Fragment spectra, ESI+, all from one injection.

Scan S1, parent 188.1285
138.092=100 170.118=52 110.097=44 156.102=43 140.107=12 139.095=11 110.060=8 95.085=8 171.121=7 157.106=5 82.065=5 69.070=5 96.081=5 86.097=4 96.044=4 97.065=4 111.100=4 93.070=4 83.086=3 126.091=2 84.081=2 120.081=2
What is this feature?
Ion C9H18NO3+, likely [M+H]+ of C9H17NO3; structure open. It comes off at 117 s.
Assigned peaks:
  170.118: C9H16NO2+ loss of H2O
  156.102: C8H14NO2+ loss of CH4O
  140.107: C8H14NO+ loss of CH4O2
  138.092: C8H12NO+ loss of CH6O2
  110.097: C7H12N+ loss of C2H6O3
  110.060: C6H8NO+ loss of C3H10O2
  97.065: C6H9O+ loss of C3H9NO2
  96.081: C6H10N+ loss of C3H8O3
  96.044: C5H6NO+ loss of C4H12O2
  95.085: C7H11+ loss of C2H7NO3
  86.097: C5H12N+ loss of C4H6O3
  82.065: C5H8N+ loss of C4H10O3
  69.070: C5H9+ loss of C4H9NO3

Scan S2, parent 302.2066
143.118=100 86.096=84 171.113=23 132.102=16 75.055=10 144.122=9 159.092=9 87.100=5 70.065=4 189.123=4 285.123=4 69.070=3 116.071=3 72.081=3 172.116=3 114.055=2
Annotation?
Ion C14H28N3O4+, likely [M+H]+ of C14H27N3O4; structure open. It comes off at 135 s.
Assigned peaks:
  189.123: C8H17N2O3+ loss of C6H11NO
  171.113: C8H15N2O2+ loss of C6H13NO2
  159.092: C10H11N2+ loss of C4H17NO4
  143.118: C7H15N2O+ loss of C7H13NO3
  132.102: C6H14NO2+ loss of C8H14N2O2
  86.096: C5H12N+
  75.055: C2H7N2O+
  70.065: C4H8N+
Structure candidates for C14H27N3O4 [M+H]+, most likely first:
  Gly-Ile-Ile, CCC(C)C(NC(=O)C(NC(=O)CN)C(C)CC)C(=O)O (0.17)
  Gly-Leu-Ile, CCC(C)C(NC(=O)C(CC(C)C)NC(=O)CN)C(=O)O (0.05)
  Gly-Ile-Leu, CCC(C)C(NC(=O)CN)C(=O)NC(CC(C)C)C(=O)O (0.04)
  none of these (0.74)

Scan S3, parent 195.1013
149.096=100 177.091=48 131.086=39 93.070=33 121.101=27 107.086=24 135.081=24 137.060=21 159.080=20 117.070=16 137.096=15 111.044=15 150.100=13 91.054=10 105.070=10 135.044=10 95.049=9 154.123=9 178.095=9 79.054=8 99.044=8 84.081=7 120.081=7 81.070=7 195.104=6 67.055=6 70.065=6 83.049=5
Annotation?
The ion is C11H15O3+. It comes off at 136 s.
Assigned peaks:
  177.091: C11H13O2+ loss of H2O
  159.080: C11H11O+ loss of 2 H2O
  149.096: C10H13O+ loss of CH2O2
  137.096: C9H13O+ loss of C2H2O2
  137.060: C8H9O2+ loss of C3H6O
  135.081: C9H11O+ loss of C2H4O2
  135.044: C8H7O2+ loss of C3H8O
  131.086: C10H11+ loss of CH2O2 + H2O
  121.101: C9H13+ loss of C2H2O3
  117.070: C9H9+ loss of C2H6O3
  111.044: C6H7O2+ loss of C5H8O
  107.086: C8H11+ loss of C3H4O3
  105.070: C8H9+ loss of C3H6O3
  99.044: C5H7O2+ loss of C6H8O
  95.049: C6H7O+ loss of C5H8O2
  93.070: C7H9+ loss of C4H6O3
  91.054: C7H7+ loss of C4H8O3
  83.049: C5H7O+ loss of C6H8O2
  81.070: C6H9+ loss of C5H6O3
  79.054: C6H7+ loss of C5H8O3
  67.055: C5H7+ loss of C6H8O3

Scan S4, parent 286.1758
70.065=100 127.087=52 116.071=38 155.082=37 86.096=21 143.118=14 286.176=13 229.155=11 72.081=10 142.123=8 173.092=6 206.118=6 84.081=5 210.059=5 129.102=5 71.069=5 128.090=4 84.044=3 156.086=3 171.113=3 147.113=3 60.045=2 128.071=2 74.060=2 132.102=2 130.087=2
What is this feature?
Ion C13H24N3O4+, likely [M+H]+ of C13H23N3O4; structure open. It comes off at 90 s.
Assigned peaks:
  286.176: precursor
  229.155: C11H21N2O3+ loss of C2H3NO
  206.118: C12H16NO2+ loss of CH8N2O2
  173.092: C7H13N2O3+ loss of C6H11NO
  155.082: C7H11N2O2+ loss of C6H13NO2
  143.118: C7H15N2O+ loss of C6H9NO3
  142.123: C8H16NO+ loss of C5H8N2O3
  129.102: C6H13N2O+ loss of C7H11NO3
  127.087: C6H11N2O+ loss of C7H13NO3
  116.071: C5H10NO2+ loss of C8H14N2O2
  86.096: C5H12N+
  84.081: C5H10N+
  72.081: C4H10N+
  70.065: C4H8N+
Structure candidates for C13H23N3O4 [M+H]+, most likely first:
  Gly-Pro-Ile, CCC(C)C(NC(=O)C1CCCN1C(=O)CN)C(=O)O (0.15)
  Gly-Pro-Leu, CC(C)CC(NC(=O)C1CCCN1C(=O)CN)C(=O)O (0.10)
  none of these (0.75)

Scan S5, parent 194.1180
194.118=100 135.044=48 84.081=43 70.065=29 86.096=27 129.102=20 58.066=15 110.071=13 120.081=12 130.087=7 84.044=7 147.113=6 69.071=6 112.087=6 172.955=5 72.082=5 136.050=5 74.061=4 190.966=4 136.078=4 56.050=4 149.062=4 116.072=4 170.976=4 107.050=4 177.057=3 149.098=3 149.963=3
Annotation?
The ion is C11H16NO2+. It comes off at 97 s.
Assigned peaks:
  194.118: precursor
  135.044: C8H7O2+ loss of C3H9N
  130.087: C6H12NO2+ loss of C5H4
  120.081: C8H10N+ loss of C3H6O2
  86.096: C5H12N+ loss of C6H4O2
  84.081: C5H10N+ loss of C6H6O2
  84.044: C4H6NO+ loss of C7H10O
  74.061: C3H8NO+ loss of C8H8O
  72.082: C4H10N+ loss of C7H6O2
  70.065: C4H8N+ loss of C7H8O2
  69.071: C5H9+ loss of C6H7NO2
  58.066: C3H8N+ loss of C8H8O2
  56.050: C3H6N+ loss of C8H10O2

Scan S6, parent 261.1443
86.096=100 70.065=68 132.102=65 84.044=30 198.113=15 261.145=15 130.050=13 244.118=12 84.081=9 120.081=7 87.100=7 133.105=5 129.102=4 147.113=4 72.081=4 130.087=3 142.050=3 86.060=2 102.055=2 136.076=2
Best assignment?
Tentative: gamma-Glutamylleucine (C11H20N2O5, [M+H]+), CC(C)CC(N=C(O)CCC(N)C(=O)O)C(=O)O, or a close isomer. It comes off at 79 s.
Assigned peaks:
  261.145: precursor
  244.118: C11H18NO5+ loss of NH3
  198.113: C10H16NO3+ loss of CH5NO2
  142.050: C6H8NO3+ loss of C5H13NO2
  132.102: C6H14NO2+ loss of C5H7NO3
  130.050: C5H8NO3+ loss of C6H13NO2
  102.055: C4H8NO2+ loss of C7H13NO3
  86.096: C5H12N+ loss of C6H9NO5
  86.060: C4H8NO+ loss of C7H13NO4
  84.044: C4H6NO+ loss of C7H15NO4

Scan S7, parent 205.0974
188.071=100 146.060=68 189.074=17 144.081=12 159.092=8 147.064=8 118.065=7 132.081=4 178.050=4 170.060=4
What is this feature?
Tryptophan, C11H12N2O2, [M+H]+, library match (level 2). SMILES c1ccc2c(CC(N)C(=O)O)c[nH]c2c1 The isomer O=C(O)CNCc1c[nH]c2ccccc12 fits about as well. It comes off at 82 s.
Assigned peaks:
  188.071: C11H10NO2+ loss of NH3
  170.060: C11H8NO+ loss of H2O + NH3
  159.092: C10H11N2+ loss of CH2O2
  146.060: C9H8NO+ loss of C2H5NO
  144.081: C10H10N+ loss of CH3NO2
  132.081: C9H10N+ loss of C2H3NO2
  118.065: C8H8N+ loss of C3H5NO2

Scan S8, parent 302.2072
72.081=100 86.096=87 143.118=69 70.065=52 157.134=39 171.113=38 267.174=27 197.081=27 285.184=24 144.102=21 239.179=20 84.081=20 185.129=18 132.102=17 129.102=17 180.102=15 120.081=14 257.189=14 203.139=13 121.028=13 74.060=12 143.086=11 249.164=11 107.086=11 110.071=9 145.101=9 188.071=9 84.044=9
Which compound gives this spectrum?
Ion C14H28N3O4+, likely [M+H]+ of C14H27N3O4; structure open. It comes off at 120 s.
Assigned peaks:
  203.139: C9H19N2O3+ loss of C5H9NO
  185.129: C9H17N2O2+ loss of C5H11NO2
  171.113: C8H15N2O2+ loss of C6H13NO2
  157.134: C8H17N2O+ loss of C6H11NO3
  145.101: C11H13+ loss of C3H15N3O4
  144.102: C7H14NO2+ loss of C7H14N2O2
  143.118: C7H15N2O+ loss of C7H13NO3
  143.086: C11H11+ loss of C3H17N3O4
  132.102: C6H14NO2+ loss of C8H14N2O2
  129.102: C6H13N2O+ loss of C8H15NO3
  121.028: C7H5O2+ loss of C7H23N3O2
  120.081: C8H10N+ loss of C6H18N2O4
  110.071: C5H8N3+ loss of C9H20O4
  107.086: C8H11+ loss of C6H17N3O4
  86.096: C5H12N+
  84.081: C5H10N+
  84.044: C4H6NO+
  74.060: C3H8NO+
  72.081: C4H10N+
  70.065: C4H8N+
Structure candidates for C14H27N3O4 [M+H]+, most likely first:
  Ala-Ile-Val, CCC(C)C(NC(=O)C(C)N)C(=O)NC(C(=O)O)C(C)C (0.08)
  Ala-Val-Ile, CCC(C)C(NC(=O)C(NC(=O)C(C)N)C(C)C)C(=O)O (0.07)
  none of these (0.85)

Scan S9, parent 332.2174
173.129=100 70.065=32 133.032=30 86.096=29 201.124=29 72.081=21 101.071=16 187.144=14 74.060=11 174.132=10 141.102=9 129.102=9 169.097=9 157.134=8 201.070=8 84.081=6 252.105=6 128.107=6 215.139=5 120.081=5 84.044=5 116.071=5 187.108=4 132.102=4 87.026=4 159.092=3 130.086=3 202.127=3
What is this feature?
Ion C15H30N3O5+, likely [M+H]+ of C15H29N3O5; structure open. It comes off at 113 s.
Assigned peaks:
  215.139: C10H19N2O3+ loss of C5H11NO2
  201.124: C9H17N2O3+ loss of C6H13NO2
  187.144: C9H19N2O2+ loss of C6H11NO3
  187.108: C8H15N2O3+ loss of C7H15NO2
  173.129: C8H17N2O2+ loss of C7H13NO3
  169.097: C8H13N2O2+ loss of C7H17NO3
  157.134: C8H17N2O+ loss of C7H13NO4
  141.102: C7H13N2O+ loss of C8H17NO4
  129.102: C6H13N2O+
  128.107: C7H14NO+
  120.081: C8H10N+
  116.071: C5H10NO2+
  101.071: C4H9N2O+
  86.096: C5H12N+
  84.081: C5H10N+
  84.044: C4H6NO+
  74.060: C3H8NO+
  72.081: C4H10N+
  70.065: C4H8N+
Structure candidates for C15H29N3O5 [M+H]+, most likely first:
  Thr-Val-Ile, CCC(C)C(NC(=O)C(NC(=O)C(N)C(C)O)C(C)C)C(=O)O (0.24)
  Thr-Val-Leu, CC(C)CC(NC(=O)C(NC(=O)C(N)C(C)O)C(C)C)C(=O)O (0.17)
  none of these (0.59)

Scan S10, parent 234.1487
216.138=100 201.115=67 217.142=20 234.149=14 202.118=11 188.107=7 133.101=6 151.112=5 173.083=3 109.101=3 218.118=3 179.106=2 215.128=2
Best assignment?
The ion is C14H20NO2+. Class: Indoles and derivatives. It comes off at 166 s.
Assigned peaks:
  234.149: precursor
  216.138: C14H18NO+ loss of H2O
  201.115: C13H15NO+•
  188.107: C12H14NO+ loss of C2H6O
  151.112: C10H15O+ loss of C4H5NO
  133.101: C10H13+ loss of C4H7NO2

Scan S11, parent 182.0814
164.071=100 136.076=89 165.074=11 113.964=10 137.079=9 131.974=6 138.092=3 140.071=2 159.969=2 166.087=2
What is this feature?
The ion is C9H12NO3+. It comes off at 159 s.
Assigned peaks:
  164.071: C9H10NO2+ loss of H2O
  136.076: C8H10NO+ loss of CH2O2

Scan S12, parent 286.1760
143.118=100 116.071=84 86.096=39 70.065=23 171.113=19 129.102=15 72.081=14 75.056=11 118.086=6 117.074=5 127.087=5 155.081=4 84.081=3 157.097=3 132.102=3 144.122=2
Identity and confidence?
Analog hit: Leucylproline | CC(C)CC(N)C(=O)N1CCCC1C(=O)O | [M+H]+ | delta +57.0215 | +C2H3NO. So [M+H]+ of C13H23N3O4. Treat the relationship as a lead only. It comes off at 101 s.
Assigned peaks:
  143.118: C7H15N2O+ loss of C6H9NO3
  132.102: C6H14NO2+ loss of C7H10N2O2
  129.102: C6H13N2O+ loss of C7H11NO3
  127.087: C6H11N2O+ loss of C7H13NO3
  116.071: C5H10NO2+ loss of C8H14N2O2
  86.096: C5H12N+
  84.081: C5H10N+
  72.081: C4H10N+
  70.065: C4H8N+

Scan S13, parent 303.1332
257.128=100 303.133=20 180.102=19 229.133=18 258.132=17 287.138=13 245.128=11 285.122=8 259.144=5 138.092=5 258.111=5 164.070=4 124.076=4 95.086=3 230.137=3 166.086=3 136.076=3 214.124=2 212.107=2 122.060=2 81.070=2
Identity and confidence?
Ion C16H19N2O4+, likely [M+H]+ of C16H18N2O4; structure open. It comes off at 174 s.
Assigned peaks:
  303.133: precursor
  285.122: C16H17N2O3+ loss of H2O
  259.144: C15H19N2O2+ loss of CO2
  257.128: C15H17N2O2+ loss of CH2O2
  245.128: C14H17N2O2+ loss of C2H2O2
  229.133: C14H17N2O+ loss of C2H2O3
  180.102: C10H14NO2+ loss of C6H5NO2
  164.070: C9H10NO2+ loss of C7H9NO2
  138.092: C8H12NO+ loss of C8H7NO3

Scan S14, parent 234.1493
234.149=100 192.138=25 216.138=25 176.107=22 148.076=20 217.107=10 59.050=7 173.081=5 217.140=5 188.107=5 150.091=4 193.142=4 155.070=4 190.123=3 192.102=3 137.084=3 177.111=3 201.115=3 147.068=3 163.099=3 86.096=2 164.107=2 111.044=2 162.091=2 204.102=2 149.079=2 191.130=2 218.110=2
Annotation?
The ion is C14H20NO2+. It comes off at 143 s.
Assigned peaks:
  234.149: precursor
  216.138: C14H18NO+ loss of H2O
  204.102: C12H14NO2+ loss of C2H6
  201.115: C13H15NO+•
  192.138: C12H18NO+ loss of C2H2O
  192.102: C11H14NO2+ loss of C3H6
  190.123: C12H16NO+ loss of C2H4O
  188.107: C12H14NO+ loss of C2H6O
  176.107: C11H14NO+ loss of C3H6O
  164.107: C10H14NO+ loss of C4H6O
  163.099: C10H13NO+•
  162.091: C10H12NO+ loss of C4H8O
  150.091: C9H12NO+ loss of C5H8O
  148.076: C9H10NO+ loss of C5H10O
  147.068: C9H9NO+•
  137.084: C8H11NO+•
  111.044: C6H7O2+ loss of C8H13N
  86.096: C5H12N+ loss of C9H8O2
  59.050: C3H7O+ loss of C11H13NO

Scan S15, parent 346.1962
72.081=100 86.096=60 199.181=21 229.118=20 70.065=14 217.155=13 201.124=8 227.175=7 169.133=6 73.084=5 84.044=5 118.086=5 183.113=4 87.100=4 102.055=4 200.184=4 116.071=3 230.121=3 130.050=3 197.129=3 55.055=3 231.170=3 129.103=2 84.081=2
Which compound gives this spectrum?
Ion C15H28N3O6+, likely [M+H]+ of C15H27N3O6; structure open. It comes off at 85 s.
Assigned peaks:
  229.118: C10H17N2O4+ loss of C5H11NO2
  227.175: C12H23N2O2+ loss of C3H5NO4
  217.155: C10H21N2O3+ loss of C5H7NO3
  201.124: C9H17N2O3+ loss of C6H11NO3
  199.181: C11H23N2O+ loss of C4H5NO5
  183.113: C9H15N2O2+ loss of C6H13NO4
  169.133: C9H17N2O+ loss of C6H11NO5
  118.086: C5H12NO2+
  86.096: C5H12N+
  84.044: C4H6NO+
  72.081: C4H10N+
  70.065: C4H8N+

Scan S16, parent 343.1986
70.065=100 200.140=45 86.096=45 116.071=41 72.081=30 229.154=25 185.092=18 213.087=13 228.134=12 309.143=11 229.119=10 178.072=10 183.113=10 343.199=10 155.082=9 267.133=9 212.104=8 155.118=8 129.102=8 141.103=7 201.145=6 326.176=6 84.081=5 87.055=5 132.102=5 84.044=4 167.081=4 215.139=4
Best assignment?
Ion C15H27N4O5+, likely [M+H]+ of C15H26N4O5; structure open. It comes off at 86 s.
Assigned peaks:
  343.199: precursor
  267.133: C13H19N2O4+ loss of C2H8N2O
  229.154: C11H21N2O3+ loss of C4H6N2O2
  229.119: C10H17N2O4+ loss of C5H10N2O
  228.134: C10H18N3O3+ loss of C5H9NO2
  215.139: C10H19N2O3+ loss of C5H8N2O2
  213.087: C9H13N2O4+ loss of C6H14N2O
  200.140: C9H18N3O2+ loss of C6H9NO3
  185.092: C8H13N2O3+ loss of C7H14N2O2
  183.113: C9H15N2O2+ loss of C6H12N2O3
  178.072: C6H12NO5+ loss of C9H15N3
  167.081: C8H11N2O2+ loss of C7H16N2O3
  155.118: C8H15N2O+ loss of C7H12N2O4
  155.082: C7H11N2O2+ loss of C8H16N2O3
  141.103: C7H13N2O+
  132.102: C6H14NO2+
  129.102: C6H13N2O+
  116.071: C5H10NO2+
  87.055: C3H7N2O+
  86.096: C5H12N+
  84.081: C5H10N+
  84.044: C4H6NO+
  72.081: C4H10N+
  70.065: C4H8N+
Structure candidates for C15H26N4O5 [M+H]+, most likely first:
  Asn-Ile-Pro, CCC(C)C(NC(=O)C(N)CC(N)=O)C(=O)N1CCCC1C(=O)O (0.12)
  Asn-Leu-Pro, CC(C)CC(NC(=O)C(N)CC(N)=O)C(=O)N1CCCC1C(=O)O (0.06)
  none of these (0.82)

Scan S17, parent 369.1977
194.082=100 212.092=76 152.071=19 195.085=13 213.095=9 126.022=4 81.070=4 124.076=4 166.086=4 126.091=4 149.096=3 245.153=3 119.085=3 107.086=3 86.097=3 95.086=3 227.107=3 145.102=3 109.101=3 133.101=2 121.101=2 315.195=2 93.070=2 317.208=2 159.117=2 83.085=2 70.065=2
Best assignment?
Unknown. It comes off at 182 s.

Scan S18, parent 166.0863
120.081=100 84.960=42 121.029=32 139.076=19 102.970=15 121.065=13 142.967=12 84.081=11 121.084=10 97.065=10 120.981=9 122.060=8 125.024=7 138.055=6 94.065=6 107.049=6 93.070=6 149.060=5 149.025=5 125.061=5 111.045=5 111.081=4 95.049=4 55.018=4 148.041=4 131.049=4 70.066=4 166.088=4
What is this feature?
Ion C9H12NO2+, likely [M+H]+ of C9H11NO2; structure open. It comes off at 97 s.
Assigned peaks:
  166.088: precursor
  149.060: C9H9O2+ loss of NH3
  139.076: C8H11O2+ loss of HCN
  138.055: C7H8NO2+ loss of C2H4
  122.060: C7H8NO+ loss of C2H4O
  121.065: C8H9O+ loss of CH3NO
  121.029: C7H5O2+ loss of C2H7N
  120.081: C8H10N+ loss of CH2O2
  111.081: C7H11O+ loss of C2HNO
  107.049: C7H7O+ loss of C2H5NO
  97.065: C6H9O+ loss of C3H3NO
  95.049: C6H7O+ loss of C3H5NO
  94.065: C6H8N+ loss of C3H4O2
  93.070: C7H9+ loss of C2H3NO2
  84.081: C5H10N+ loss of C4H2O2
  55.018: C3H3O+ loss of C6H9NO
Structure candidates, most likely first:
  Cinnamic acid, O=C(O)C=Cc1ccccc1 as [M+NH4]+ (0.10)
  Phenylalanine, NC(Cc1ccccc1)C(=O)O as [M+H]+ (0.03)
  none of these (0.87)

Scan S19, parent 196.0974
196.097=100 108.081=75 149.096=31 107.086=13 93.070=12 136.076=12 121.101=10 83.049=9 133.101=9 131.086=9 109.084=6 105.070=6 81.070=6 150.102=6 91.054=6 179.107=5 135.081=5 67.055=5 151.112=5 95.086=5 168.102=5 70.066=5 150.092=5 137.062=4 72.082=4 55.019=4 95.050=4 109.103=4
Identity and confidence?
The ion is C10H14NO3+. It comes off at 148 s.
Assigned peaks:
  196.097: precursor
  168.102: C9H14NO2+ loss of CO
  150.092: C9H12NO+ loss of CH2O2
  136.076: C8H10NO+ loss of C2H4O2
  135.081: C9H11O+ loss of CH3NO2
  121.101: C9H13+ loss of CHNO3
  108.081: C7H10N+ loss of C3H4O3
  107.086: C8H11+ loss of C2H3NO3
  105.070: C8H9+ loss of C2H5NO3
  95.086: C7H11+ loss of C3H3NO3
  95.050: C6H7O+ loss of C4H7NO2
  93.070: C7H9+ loss of C3H5NO3
  91.054: C7H7+ loss of C3H7NO3
  83.049: C5H7O+ loss of C5H7NO2
  81.070: C6H9+ loss of C4H5NO3
  72.082: C4H10N+ loss of C6H4O3
  70.066: C4H8N+ loss of C6H6O3
  67.055: C5H7+ loss of C5H7NO3
  55.019: C3H3O+ loss of C7H11NO2

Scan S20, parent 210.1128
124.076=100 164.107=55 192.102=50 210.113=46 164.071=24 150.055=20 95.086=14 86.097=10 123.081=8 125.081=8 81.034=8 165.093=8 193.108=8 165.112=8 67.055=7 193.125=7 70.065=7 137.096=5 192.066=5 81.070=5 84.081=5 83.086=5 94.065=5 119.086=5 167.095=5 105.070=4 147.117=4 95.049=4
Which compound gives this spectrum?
Ion C11H16NO3+, likely [M+H]+ of C11H15NO3; structure open. It comes off at 142 s.
Assigned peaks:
  210.113: precursor
  192.102: C11H14NO2+ loss of H2O
  164.107: C10H14NO+ loss of CH2O2
  164.071: C9H10NO2+ loss of C2H6O
  150.055: C8H8NO2+ loss of C3H8O
  137.096: C9H13O+ loss of C2H3NO2
  124.076: C7H10NO+ loss of C4H6O2
  123.081: C8H11O+ loss of C3H5NO2
  119.086: C9H11+ loss of C2H5NO3
  105.070: C8H9+ loss of C3H7NO3
  95.086: C7H11+ loss of C4H5NO3
  95.049: C6H7O+ loss of C5H9NO2
  94.065: C6H8N+ loss of C5H8O3
  86.097: C5H12N+ loss of C6H4O3
  84.081: C5H10N+ loss of C6H6O3
  83.086: C6H11+ loss of C5H5NO3
  81.070: C6H9+ loss of C5H7NO3
  81.034: C5H5O+ loss of C6H11NO2
  70.065: C4H8N+ loss of C7H8O3
  67.055: C5H7+ loss of C6H9NO3

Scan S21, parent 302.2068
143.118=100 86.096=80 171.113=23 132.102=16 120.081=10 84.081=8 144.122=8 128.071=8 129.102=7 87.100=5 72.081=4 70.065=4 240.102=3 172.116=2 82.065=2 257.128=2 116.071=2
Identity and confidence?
Ion C14H28N3O4+, likely [M+H]+ of C14H27N3O4; structure open. It comes off at 147 s.
Assigned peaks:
  171.113: C8H15N2O2+ loss of C6H13NO2
  143.118: C7H15N2O+ loss of C7H13NO3
  132.102: C6H14NO2+ loss of C8H14N2O2
  129.102: C6H13N2O+ loss of C8H15NO3
  128.071: C6H10NO2+ loss of C8H18N2O2
  120.081: C8H10N+ loss of C6H18N2O4
  86.096: C5H12N+
  84.081: C5H10N+
  72.081: C4H10N+
Structure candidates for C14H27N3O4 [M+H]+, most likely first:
  Gly-Ile-Ile, CCC(C)C(NC(=O)C(NC(=O)CN)C(C)CC)C(=O)O (0.17)
  Gly-Leu-Ile, CCC(C)C(NC(=O)C(CC(C)C)NC(=O)CN)C(=O)O (0.05)
  Gly-Ile-Leu, CCC(C)C(NC(=O)CN)C(=O)NC(CC(C)C)C(=O)O (0.04)
  none of these (0.74)

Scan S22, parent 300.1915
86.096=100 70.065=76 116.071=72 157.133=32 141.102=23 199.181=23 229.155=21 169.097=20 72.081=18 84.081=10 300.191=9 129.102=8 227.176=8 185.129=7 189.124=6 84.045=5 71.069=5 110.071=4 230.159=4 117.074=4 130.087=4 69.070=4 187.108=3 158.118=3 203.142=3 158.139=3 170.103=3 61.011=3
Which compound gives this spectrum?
Ion C14H26N3O4+, likely [M+H]+ of C14H25N3O4; structure open. Class: Carboxylic acids and derivatives. It comes off at 88 s.
Assigned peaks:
  300.191: precursor
  229.155: C11H21N2O3+ loss of C3H5NO
  227.176: C12H23N2O2+ loss of C2H3NO2
  199.181: C11H23N2O+ loss of C3H3NO3
  189.124: C8H17N2O3+ loss of C6H9NO
  185.129: C9H17N2O2+ loss of C5H9NO2
  169.097: C8H13N2O2+ loss of C6H13NO2
  157.133: C8H17N2O+ loss of C6H9NO3
  141.102: C7H13N2O+ loss of C7H13NO3
  129.102: C6H13N2O+ loss of C8H13NO3
  116.071: C5H10NO2+ loss of C9H16N2O2
  110.071: C5H8N3+ loss of C9H18O4
  86.096: C5H12N+
  84.081: C5H10N+
  84.045: C4H6NO+
  72.081: C4H10N+
  70.065: C4H8N+
Structure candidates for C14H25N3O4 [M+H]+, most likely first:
  Ala-Ile-Pro, CCC(C)C(NC(=O)C(C)N)C(=O)N1CCCC1C(=O)O (0.50)
  Ala-Leu-Pro, CC(C)CC(NC(=O)C(C)N)C(=O)N1CCCC1C(=O)O (0.04)
  Leu-Ala-Pro, CC(C)CC(N)C(=O)NC(C)C(=O)N1CCCC1C(=O)O (0.03)
  none of these (0.43)

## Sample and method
Species: Mus musculus
Instrument: Q-Exactive
Preparation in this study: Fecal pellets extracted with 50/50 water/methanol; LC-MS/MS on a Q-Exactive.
This injection: treatment: room air control; setting: On counter; genotype: LDLR knockout; time: collection 2; extract: 50/50 water/methanol; cage: 7; latitude and longitude as deposited: 32.84 N, 117.26 W; material: feces; medium: high-fat diet; dose: 6 weeks
Project: Mouse Fecal Metabolites
Accession: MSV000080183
